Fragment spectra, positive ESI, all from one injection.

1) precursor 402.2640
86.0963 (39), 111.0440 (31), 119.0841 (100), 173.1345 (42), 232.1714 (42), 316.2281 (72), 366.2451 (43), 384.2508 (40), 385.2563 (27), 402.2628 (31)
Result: Composition C24H36NO4+; not identified further. Elutes at 3.8 min.
Candidates for C24H35NO4 [M+H]+, with the chance of each: Aspochalasin J, CC1=CC2C=C(C)C(C)C3C(CC(C)C)NC(=O)C23OC(=O)C=CC(O)CCC1 (14%); Aspochalasin M, CC1=CC2C=C(C)C(C)C3C(CC(C)C)NC(=O)C23C(=O)CCC(O)C(=O)CC1 (12%); Amiaspochalasin A, CC1=CC2C=CCC(C)C(O)C=CCC(=O)OC23C(=O)NC(CC(C)C)C3C1C (7%); CC1=CC2C=C(C)C(C)C3C(CC(C)C)NC(=O)C23OC(=O)C=CCC(O)CC1 (7%); none of these (60%)

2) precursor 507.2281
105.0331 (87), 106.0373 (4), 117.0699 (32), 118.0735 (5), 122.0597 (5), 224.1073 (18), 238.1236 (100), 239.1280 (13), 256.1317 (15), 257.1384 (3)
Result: [M+H]+ of C32H30N2O4: Asperphenamate, O=C(NC(COC(=O)C(Cc1ccccc1)NC(=O)c1ccccc1)Cc1ccccc1)c1ccccc1. Elutes at 3.8 min.
Candidates for C32H30N2O4 [M+H]+, with the chance of each: Asperphenamate, O=C(NC(COC(=O)C(Cc1ccccc1)NC(=O)c1ccccc1)Cc1ccccc1)c1ccccc1 (98%); none of these (2%)

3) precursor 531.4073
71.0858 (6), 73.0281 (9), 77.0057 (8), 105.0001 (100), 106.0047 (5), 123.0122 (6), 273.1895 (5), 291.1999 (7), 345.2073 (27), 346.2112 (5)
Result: Ion C30H59O5S+, likely [M+H]+ of C30H58O5S; structure open. Likely class: Carboxylic acids and derivatives. Elutes at 5.8 min.
Candidates for C30H58O5S [M+H]+, with the chance of each: Didodecyl 3,3'-sulphinylbispropionate, CCCCCCCCCCCCOC(=O)CC[S+]([O-])CCC(=O)OCCCCCCCCCCCC (44%); CCCCCCCCCCCCOC(=O)CCSCCC(=O)OCCCCCCC(O)CCCCC (4%); CCCCCCCCCCCCOC(=O)CCSCC(O)C(=O)OCCCCCCCCCCCC (3%); CCCCCCCCCCCCOC(=O)CCSCCC(=O)OCCCCCCCCCCCCO (in silico) (3%); none of these (46%)

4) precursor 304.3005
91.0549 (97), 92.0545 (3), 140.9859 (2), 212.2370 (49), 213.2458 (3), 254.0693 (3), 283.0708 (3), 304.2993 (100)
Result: [M]+ of C21H38N: Benzododecinium, CCCCCCCCCCCC[N+](C)(C)Cc1ccccc1, or an isomer much like it. Elutes at 7.7 min.
Candidates for C21H38N [M]+, with the chance of each: Benzododecinium, CCCCCCCCCCCC[N+](C)(C)Cc1ccccc1 (48%); none of these (52%)

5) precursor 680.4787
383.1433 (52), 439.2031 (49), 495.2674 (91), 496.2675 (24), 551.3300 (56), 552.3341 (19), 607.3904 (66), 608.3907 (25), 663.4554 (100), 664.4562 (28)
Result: Composition C42H67NO4P+; not identified further. Elutes at 6.9 min.

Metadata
Acquired on: Maxis II HD Bruker q-TOF
Study design: A library of pure natural product standards isolated from various species was analyzed by untargeted LC-MS/MS in positive ion mode to build spectral libraries. of 96-well plates were pooled by column, and blank runs are included.
This injection: run type: standard
Data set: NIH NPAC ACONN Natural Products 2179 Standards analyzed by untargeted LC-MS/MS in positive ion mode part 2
